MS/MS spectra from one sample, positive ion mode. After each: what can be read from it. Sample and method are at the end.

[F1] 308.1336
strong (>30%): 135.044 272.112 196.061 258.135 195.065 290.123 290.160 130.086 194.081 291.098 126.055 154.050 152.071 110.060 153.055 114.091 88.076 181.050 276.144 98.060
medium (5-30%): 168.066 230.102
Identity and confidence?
Ion C12H22NO8+, likely [M+H]+ of C12H21NO8; structure open. Class: Organooxygen compounds. RT = 58 s.
Peaks: 290.123 C12H20NO7+ (loss of H2O) | 272.112 C12H18NO6+ (loss of 2 H2O) | 230.102 C10H16NO5+ (loss of C2H6O3) | 196.061 C9H10NO4+ | 195.065 C10H11O4+ | 194.081 C10H12NO3+ | 181.050 C9H9O4+ | 168.066 C8H10NO3+ | 154.050 C7H8NO3+ | 153.055 C8H9O3+ | 152.071 C8H10NO2+ | 135.044 C8H7O2+ | 130.086 C6H12NO2+ | 126.055 C6H8NO2+ | 114.091 C6H12NO+ | 110.060 C6H8NO+ | 98.060 C5H8NO+ | 88.076 C4H10NO+

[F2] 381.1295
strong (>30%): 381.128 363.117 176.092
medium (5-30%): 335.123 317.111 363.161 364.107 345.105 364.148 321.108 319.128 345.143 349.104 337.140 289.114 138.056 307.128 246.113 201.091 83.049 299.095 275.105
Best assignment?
Tentative composition C17H21N2O8+. RT = 133 s.
Peaks: 381.128 C17H21N2O8+ precursor | 363.117 C17H19N2O7+ (loss of H2O) | 349.104 C16H17N2O7+ (loss of CH4O) | 337.140 C16H21N2O6+ (loss of CO2) | 335.123 C16H19N2O6+ (loss of CH2O2) | 321.108 C15H17N2O6+ (loss of C2H4O2) | 319.128 C16H19N2O5+ (loss of CH2O3) | 317.111 C13H19NO8+• | 307.128 C15H19N2O5+ (loss of C2H2O3) | 246.113 C14H16NO3+ | 201.091 C13H13O2+ | 176.092 C7H14NO4+ | 138.056 C7H8NO2+ | 83.049 C5H7O+

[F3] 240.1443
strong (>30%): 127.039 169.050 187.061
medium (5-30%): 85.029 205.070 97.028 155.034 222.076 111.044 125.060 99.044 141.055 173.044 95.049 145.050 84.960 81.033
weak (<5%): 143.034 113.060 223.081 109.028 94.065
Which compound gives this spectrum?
The ion is C9H22NO6+. Another ion of the same compound would help confirm this. RT = 44 s.
Peaks: 145.050 C6H9O4+ (loss of C3H13NO2) | 141.055 C7H9O3+ (loss of C2H13NO3) | 127.039 C6H7O3+ | 125.060 C7H9O2+ | 113.060 C6H9O2+ | 111.044 C6H7O2+ | 109.028 C6H5O2+ | 99.044 C5H7O2+ | 97.028 C5H5O2+ | 95.049 C6H7O+ | 94.065 C6H8N+ | 85.029 C4H5O2+ | 81.033 C5H5O+

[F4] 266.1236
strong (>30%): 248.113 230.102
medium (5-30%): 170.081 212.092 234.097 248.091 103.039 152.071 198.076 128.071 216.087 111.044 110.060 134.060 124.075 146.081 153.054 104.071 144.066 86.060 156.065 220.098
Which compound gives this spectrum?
Ion C10H20NO7+, likely [M+H]+ of C10H19NO7; structure open. RT = 40 s.
Peaks: 248.113 C10H18NO6+ (loss of H2O) | 234.097 C9H16NO6+ (loss of CH4O) | 230.102 C10H16NO5+ (loss of 2 H2O) | 216.087 C9H14NO5+ (loss of CH6O2) | 212.092 C10H14NO4+ (loss of 3 H2O) | 198.076 C9H12NO4+ (loss of CH8O3) | 170.081 C8H12NO3+ (loss of C2H8O4) | 156.065 C7H10NO3+ | 153.054 C8H9O3+ | 152.071 C8H10NO2+ | 146.081 C6H12NO3+ | 144.066 C6H10NO3+ | 134.060 C8H8NO+ | 128.071 C6H10NO2+ | 124.075 C7H10NO+ | 111.044 C6H7O2+ | 110.060 C6H8NO+ | 104.071 C4H10NO2+ | 103.039 C4H7O3+ | 86.060 C4H8NO+

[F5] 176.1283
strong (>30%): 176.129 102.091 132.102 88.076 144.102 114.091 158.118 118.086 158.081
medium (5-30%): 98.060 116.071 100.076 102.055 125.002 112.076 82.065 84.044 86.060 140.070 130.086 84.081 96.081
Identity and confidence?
Ion C8H18NO3+, likely [M+H]+ of C8H17NO3; structure open. RT = 39 s.
Peaks: 176.129 C8H18NO3+ precursor | 158.118 C8H16NO2+ (loss of H2O) | 144.102 C7H14NO2+ (loss of CH4O) | 132.102 C6H14NO2+ (loss of C2H4O) | 130.086 C6H12NO2+ (loss of C2H6O) | 118.086 C5H12NO2+ (loss of C3H6O) | 116.071 C5H10NO2+ (loss of C3H8O) | 114.091 C6H12NO+ (loss of C2H6O2) | 112.076 C6H10NO+ (loss of C2H8O2) | 102.091 C5H12NO+ (loss of C3H6O2) | 102.055 C4H8NO2+ (loss of C4H10O) | 100.076 C5H10NO+ (loss of C3H8O2) | 98.060 C5H8NO+ (loss of C3H10O2) | 96.081 C6H10N+ (loss of C2H8O3) | 88.076 C4H10NO+ (loss of C4H8O2) | 86.060 C4H8NO+ (loss of C4H10O2) | 84.081 C5H10N+ (loss of C3H8O3) | 84.044 C4H6NO+ (loss of C4H12O2) | 82.065 C5H8N+ (loss of C3H10O3)

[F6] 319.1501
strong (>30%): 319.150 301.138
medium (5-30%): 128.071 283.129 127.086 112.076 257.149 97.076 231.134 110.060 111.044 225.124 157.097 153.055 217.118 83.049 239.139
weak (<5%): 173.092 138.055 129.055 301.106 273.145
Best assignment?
Ion C13H23N2O7+, likely [M+H]+ of C13H22N2O7; structure open. RT = 51 s.
Peaks: 319.150 C13H23N2O7+ precursor | 301.138 C13H21N2O6+ (loss of H2O) | 283.129 C13H19N2O5+ (loss of 2 H2O) | 273.145 C12H21N2O5+ (loss of CH2O2) | 257.149 C12H21N2O4+ (loss of CH2O3) | 239.139 C12H19N2O3+ (loss of CH4O4) | 231.134 C10H19N2O4+ (loss of C3H4O3) | 225.124 C11H17N2O3+ (loss of C2H6O4) | 217.118 C9H17N2O4+ | 173.092 C7H13N2O3+ | 157.097 C7H13N2O2+ | 153.055 C8H9O3+ | 138.055 C7H8NO2+ | 129.055 C6H9O3+ | 128.071 C6H10NO2+ | 127.086 C6H11N2O+ | 112.076 C6H10NO+ | 111.044 C6H7O2+ | 110.060 C6H8NO+ | 97.076 C5H9N2+ | 83.049 C5H7O+

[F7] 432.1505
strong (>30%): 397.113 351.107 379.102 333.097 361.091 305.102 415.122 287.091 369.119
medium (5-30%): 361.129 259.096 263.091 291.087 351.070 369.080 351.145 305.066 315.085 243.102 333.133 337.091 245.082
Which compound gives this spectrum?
Ion C18H26NO11+, likely [M+NH4]+ of C18H22O11; structure open. RT = 153 s.
Peaks: 415.122 C18H23O11+ (loss of NH3) | 397.113 C18H21O10+ (loss of H2O + NH3) | 379.102 C18H19O9+ (loss of 2 H2O + NH3) | 369.119 C17H21O9+ (loss of CH5NO2) | 361.091 C18H17O8+ (loss of H9NO3) | 351.107 C17H19O8+ (loss of CH7NO3) | 351.070 C16H15O9+ (loss of C2H11NO2) | 337.091 C16H17O8+ (loss of C2H9NO3) | 333.097 C17H17O7+ (loss of CH9NO4) | 315.085 C17H15O6+ | 305.102 C16H17O6+ | 305.066 C15H13O7+ | 291.087 C15H15O6+ | 287.091 C16H15O5+ | 263.091 C14H15O5+ | 259.096 C15H15O4+ | 243.102 C15H15O3+

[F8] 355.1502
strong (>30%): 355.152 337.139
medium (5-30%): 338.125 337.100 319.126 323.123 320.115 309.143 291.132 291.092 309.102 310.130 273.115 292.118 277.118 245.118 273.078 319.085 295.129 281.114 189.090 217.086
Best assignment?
The ion is C16H23N2O7+. Another ion of the same compound would help confirm this. RT = 151 s.
Peaks: 355.152 C16H23N2O7+ precursor | 338.125 C16H20NO7+ (loss of NH3) | 337.139 C16H21N2O6+ (loss of H2O) | 323.123 C15H19N2O6+ (loss of CH4O) | 295.129 C14H19N2O5+ (loss of C2H4O2) | 292.118 C15H18NO5+ (loss of CH5NO2) | 281.114 C13H17N2O5+ (loss of C3H6O2) | 277.118 C14H17N2O4+ (loss of C2H6O3) | 245.118 C15H17O3+ | 217.086 C13H13O3+ | 189.090 C12H13O2+

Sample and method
Source given for the study: environmental samples
MS platform: Q Exactive
Study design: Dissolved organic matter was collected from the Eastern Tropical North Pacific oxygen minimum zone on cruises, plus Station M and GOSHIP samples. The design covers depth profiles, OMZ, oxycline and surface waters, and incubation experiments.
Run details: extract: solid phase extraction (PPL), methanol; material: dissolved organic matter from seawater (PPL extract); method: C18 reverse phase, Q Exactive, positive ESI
Title: Lab ETNP 2017 and 2018
